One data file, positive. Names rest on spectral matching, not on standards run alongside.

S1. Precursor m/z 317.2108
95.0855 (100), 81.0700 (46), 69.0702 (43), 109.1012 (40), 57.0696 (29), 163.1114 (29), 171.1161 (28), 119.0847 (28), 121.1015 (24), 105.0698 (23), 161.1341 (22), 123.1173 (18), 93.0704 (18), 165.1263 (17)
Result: C20H29O3+; most likely C20H28O3 as [M+H]+. No structure assigned. tR 9.3 min.
Assigned peaks: 171.1161 C13H15+; 165.1263 C11H17O+; 163.1114 C11H15O+; 123.1173 C9H15+; 121.1015 C9H13+; 119.0847 C9H11+; 109.1012 C8H13+; 105.0698 C8H9+; 95.0855 C7H11+; 93.0704 C7H9+; 81.0700 C6H9+; 69.0702 C5H9+; 57.0696 C4H9+
Candidates for C20H28O3 [M+H]+, with the chance of each: Pisiferic acid, CC(C)c1cc2c(cc1O)C1(C(=O)O)CCCC(C)(C)C1CC2 (0.06); hydroxyretinoate, CC(C=CC1=C(C)C(O)CCC1(C)C)=CC=CC(C)=CC(=O)O (0.05); C=CC1(C)CC2CCC3C(C)(C(=O)O)CCCC3(C)C2=CC1=O (0.05); something else (0.84)

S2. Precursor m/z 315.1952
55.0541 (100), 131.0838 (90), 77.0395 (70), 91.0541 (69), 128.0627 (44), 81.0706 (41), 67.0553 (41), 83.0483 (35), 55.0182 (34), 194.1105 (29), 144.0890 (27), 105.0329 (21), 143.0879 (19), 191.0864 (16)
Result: The ion is C20H27O3+. tR 9.3 min.
Assigned peaks: 128.0627 C10H8+•; 105.0329 C7H5O+; 91.0541 C7H7+; 83.0483 C5H7O+; 81.0706 C6H9+; 77.0395 C6H5+; 55.0541 C4H7+; 55.0182 C3H3O+

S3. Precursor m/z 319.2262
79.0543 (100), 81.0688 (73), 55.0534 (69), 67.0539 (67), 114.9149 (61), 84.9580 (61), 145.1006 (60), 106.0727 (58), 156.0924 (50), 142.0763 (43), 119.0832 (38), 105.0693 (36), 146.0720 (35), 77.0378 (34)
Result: The ion is C20H31O3+. tR 9.4 min.
Assigned peaks: 156.0924 C12H12+•; 146.0720 C10H10O+•; 145.1006 C11H13+; 105.0693 C8H9+; 81.0688 C6H9+; 79.0543 C6H7+; 77.0378 C6H5+; 67.0539 C5H7+; 55.0534 C4H7+

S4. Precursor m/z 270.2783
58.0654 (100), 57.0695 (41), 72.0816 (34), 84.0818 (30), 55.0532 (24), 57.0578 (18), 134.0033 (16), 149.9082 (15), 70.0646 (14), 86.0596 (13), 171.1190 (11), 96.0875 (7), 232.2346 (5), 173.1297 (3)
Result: The ion is C17H36NO+. tR 9.4 min.
Assigned peaks: 86.0596 C4H8NO+; 72.0816 C4H10N+; 70.0646 C4H8N+; 58.0654 C3H8N+; 57.0695 C4H9+; 55.0532 C4H7+

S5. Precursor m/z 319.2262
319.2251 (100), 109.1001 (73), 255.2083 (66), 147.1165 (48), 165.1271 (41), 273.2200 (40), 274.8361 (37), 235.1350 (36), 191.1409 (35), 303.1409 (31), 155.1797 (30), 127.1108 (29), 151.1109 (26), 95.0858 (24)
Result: The ion is C20H31O3+. tR 9.4 min.
Assigned peaks: 319.2251 C20H31O3+ precursor; 273.2200 C19H29O+; 165.1271 C11H17O+; 155.1797 C11H23+; 151.1109 C10H15O+; 147.1165 C11H15+; 127.1108 C8H15O+; 109.1001 C8H13+; 95.0858 C7H11+

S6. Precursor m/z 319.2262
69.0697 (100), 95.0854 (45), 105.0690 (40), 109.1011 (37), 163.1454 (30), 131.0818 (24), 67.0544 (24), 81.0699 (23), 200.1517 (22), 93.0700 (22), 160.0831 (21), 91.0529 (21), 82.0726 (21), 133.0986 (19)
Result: The ion is C20H31O3+. tR 9.4 min.
Assigned peaks: 109.1011 C8H13+; 105.0690 C8H9+; 95.0854 C7H11+; 93.0700 C7H9+; 81.0699 C6H9+; 69.0697 C5H9+; 67.0544 C5H7+

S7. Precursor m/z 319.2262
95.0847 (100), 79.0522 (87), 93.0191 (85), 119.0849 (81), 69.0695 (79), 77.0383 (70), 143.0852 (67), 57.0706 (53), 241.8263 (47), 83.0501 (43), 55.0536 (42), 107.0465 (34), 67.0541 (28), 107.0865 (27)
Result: The ion is C20H31O3+. tR 9.4 min.
Assigned peaks: 143.0852 C11H11+; 119.0849 C9H11+; 95.0847 C7H11+; 77.0383 C6H5+; 69.0695 C5H9+; 67.0541 C5H7+; 57.0706 C4H9+; 55.0536 C4H7+

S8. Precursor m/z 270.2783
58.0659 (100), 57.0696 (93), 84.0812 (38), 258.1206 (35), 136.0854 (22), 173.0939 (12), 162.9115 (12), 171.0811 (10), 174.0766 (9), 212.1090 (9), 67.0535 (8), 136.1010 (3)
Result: The ion is C17H36NO+. tR 9.5 min.
Assigned peaks: 84.0812 C5H10N+; 67.0535 C5H7+; 58.0659 C3H8N+; 57.0696 C4H9+

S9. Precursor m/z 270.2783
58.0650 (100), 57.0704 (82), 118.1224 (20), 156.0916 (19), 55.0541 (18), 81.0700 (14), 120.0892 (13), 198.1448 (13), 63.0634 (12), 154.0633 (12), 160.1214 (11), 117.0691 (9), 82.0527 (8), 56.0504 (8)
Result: The ion is C17H36NO+. tR 9.6 min.
Assigned peaks: 118.1224 C6H16NO+; 81.0700 C6H9+; 58.0650 C3H8N+; 57.0704 C4H9+; 55.0541 C4H7+

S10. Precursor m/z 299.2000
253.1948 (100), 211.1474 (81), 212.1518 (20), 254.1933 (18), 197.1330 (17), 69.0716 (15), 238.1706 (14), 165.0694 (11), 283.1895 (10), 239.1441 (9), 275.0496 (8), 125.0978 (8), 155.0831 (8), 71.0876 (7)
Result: The ion is C20H27O2+. tR 9.7 min.
Assigned peaks: 253.1948 C19H25+; 239.1441 C17H19O+; 238.1706 C18H22+•; 211.1474 C16H19+; 197.1330 C15H17+

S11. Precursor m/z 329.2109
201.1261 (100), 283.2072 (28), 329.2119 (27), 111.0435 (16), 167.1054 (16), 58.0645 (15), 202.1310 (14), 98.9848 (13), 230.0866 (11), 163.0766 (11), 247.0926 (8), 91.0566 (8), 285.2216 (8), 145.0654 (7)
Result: The ion is C21H29O3+. tR 9.7 min.
Assigned peaks: 329.2119 C21H29O3+ precursor; 285.2216 C20H29O+; 201.1261 C14H17O+; 167.1054 C10H15O2+; 145.0654 C10H9O+; 111.0435 C6H7O2+
Candidates for C21H28O3 [M+H]+, with the chance of each: CCC1(C(=O)O)CCCC2(C)c3ccc(C(C)C)cc3C(=O)CC12 (0.17); Cc1c(C(C)C)ccc2c1C(=O)CC1C(C)(C(=O)O)CCCC21C (0.06); something else (0.77)

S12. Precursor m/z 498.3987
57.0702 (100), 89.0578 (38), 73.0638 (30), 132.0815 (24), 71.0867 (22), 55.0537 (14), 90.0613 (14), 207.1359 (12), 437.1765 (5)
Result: The ion is C25H56NO8+. Class: Organooxygen compounds. tR 9.7 min.
Assigned peaks: 73.0638 C4H9O+; 57.0702 C4H9+; 55.0537 C4H7+

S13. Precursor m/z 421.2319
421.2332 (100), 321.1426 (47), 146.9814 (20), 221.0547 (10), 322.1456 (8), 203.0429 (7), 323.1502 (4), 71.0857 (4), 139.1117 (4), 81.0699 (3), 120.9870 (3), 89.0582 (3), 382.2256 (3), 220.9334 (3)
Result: [M+Na]+ of C18H39O7P. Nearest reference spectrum Tri(butoxyethyl)phosphate, CCCCOCCOP(=O)(OCCOCCCC)OCCOCCCC; the fit is partial, so an isomer is as likely. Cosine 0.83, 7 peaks. tR 9.8 min.
Assigned peaks: 421.2332 C18H39NaO7P+ precursor; 321.1426 C12H27NaO6P+; 221.0547 C6H15NaO5P+; 203.0429 C6H13NaO4P+; 146.9814 C2H5NaO4P+

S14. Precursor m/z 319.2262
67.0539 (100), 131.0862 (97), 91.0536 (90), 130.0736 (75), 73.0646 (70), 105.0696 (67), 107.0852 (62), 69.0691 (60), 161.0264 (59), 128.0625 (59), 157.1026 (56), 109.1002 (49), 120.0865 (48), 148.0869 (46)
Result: The ion is C20H31O3+. tR 9.8 min.
Assigned peaks: 131.0862 C10H11+; 128.0625 C10H8+•; 109.1002 C8H13+; 107.0852 C8H11+; 105.0696 C8H9+; 91.0536 C7H7+; 73.0646 C4H9O+; 69.0691 C5H9+; 67.0539 C5H7+

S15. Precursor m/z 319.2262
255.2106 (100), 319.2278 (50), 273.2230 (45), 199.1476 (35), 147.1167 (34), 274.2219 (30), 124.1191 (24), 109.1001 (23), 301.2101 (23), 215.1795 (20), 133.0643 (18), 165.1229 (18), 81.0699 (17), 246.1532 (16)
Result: The ion is C20H31O3+. Class: Prenol lipids. tR 9.8 min.
Assigned peaks: 319.2278 C20H31O3+ precursor; 255.2106 C19H27+; 215.1795 C16H23+; 199.1476 C15H19+; 147.1167 C11H15+; 133.0643 C9H9O+; 109.1001 C8H13+; 81.0699 C6H9+

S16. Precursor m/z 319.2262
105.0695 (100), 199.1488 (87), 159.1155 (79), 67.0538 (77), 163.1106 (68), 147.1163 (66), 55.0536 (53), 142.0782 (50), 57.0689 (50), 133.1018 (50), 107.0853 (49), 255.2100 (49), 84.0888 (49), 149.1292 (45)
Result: The ion is C20H31O3+. tR 9.8 min.
Assigned peaks: 255.2100 C19H27+; 199.1488 C15H19+; 163.1106 C11H15O+; 147.1163 C11H15+; 142.0782 C11H10+•; 133.1018 C10H13+; 107.0853 C8H11+; 105.0695 C8H9+; 67.0538 C5H7+; 57.0689 C4H9+; 55.0536 C4H7+

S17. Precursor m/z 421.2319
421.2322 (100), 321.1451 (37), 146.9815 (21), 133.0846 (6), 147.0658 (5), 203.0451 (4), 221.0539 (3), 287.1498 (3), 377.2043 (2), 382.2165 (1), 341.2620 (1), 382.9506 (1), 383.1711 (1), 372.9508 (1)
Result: C18H39NaO7P+; most likely C18H39O7P as [M+Na]+. No structure assigned. tR 9.8 min.
Assigned peaks: 421.2322 C18H39NaO7P+ precursor; 377.2043 C16H35NaO6P+; 321.1451 C12H27NaO6P+; 221.0539 C6H15NaO5P+; 203.0451 C6H13NaO4P+; 147.0658 C6H11O4+; 146.9815 C2H5NaO4P+
Candidates for C18H39O7P [M+Na]+, with the chance of each: Tri(butoxyethyl)phosphate, CCCCOCCOP(=O)(OCCOCCCC)OCCOCCCC (0.17); something else (0.83)

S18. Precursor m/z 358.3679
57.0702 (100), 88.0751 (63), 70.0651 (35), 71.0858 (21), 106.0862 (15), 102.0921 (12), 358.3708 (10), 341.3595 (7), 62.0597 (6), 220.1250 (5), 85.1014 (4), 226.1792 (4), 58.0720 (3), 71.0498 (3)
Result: The ion is C22H48NO2+. tR 10.0 min.
Assigned peaks: 358.3708 C22H48NO2+ precursor; 85.1014 C6H13+; 71.0858 C5H11+; 57.0702 C4H9+

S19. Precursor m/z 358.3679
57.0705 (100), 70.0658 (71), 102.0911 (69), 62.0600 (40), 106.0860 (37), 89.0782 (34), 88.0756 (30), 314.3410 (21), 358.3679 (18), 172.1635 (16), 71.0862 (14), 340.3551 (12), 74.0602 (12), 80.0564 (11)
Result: The ion is C22H48NO2+. tR 10.0 min.
Assigned peaks: 358.3679 C22H48NO2+ precursor; 340.3551 C22H46NO+; 314.3410 C20H44NO+; 71.0862 C5H11+; 57.0705 C4H9+

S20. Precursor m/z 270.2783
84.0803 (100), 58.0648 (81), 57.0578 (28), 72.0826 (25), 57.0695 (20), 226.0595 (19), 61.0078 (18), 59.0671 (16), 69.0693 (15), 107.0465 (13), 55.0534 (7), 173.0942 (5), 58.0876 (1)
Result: The ion is C17H36NO+. tR 10.5 min.
Assigned peaks: 84.0803 C5H10N+; 69.0693 C5H9+; 58.0648 C3H8N+; 57.0695 C4H9+; 55.0534 C4H7+

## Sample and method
Organism or sample type: Tolypocladium inflatum
Instrument: 6545 Q-TOF LC/MS
Preparation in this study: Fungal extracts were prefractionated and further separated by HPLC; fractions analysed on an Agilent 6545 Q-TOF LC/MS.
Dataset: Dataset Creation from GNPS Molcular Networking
Keywords: fungi, peptaibols, peptaibiotics, tolypocladamide
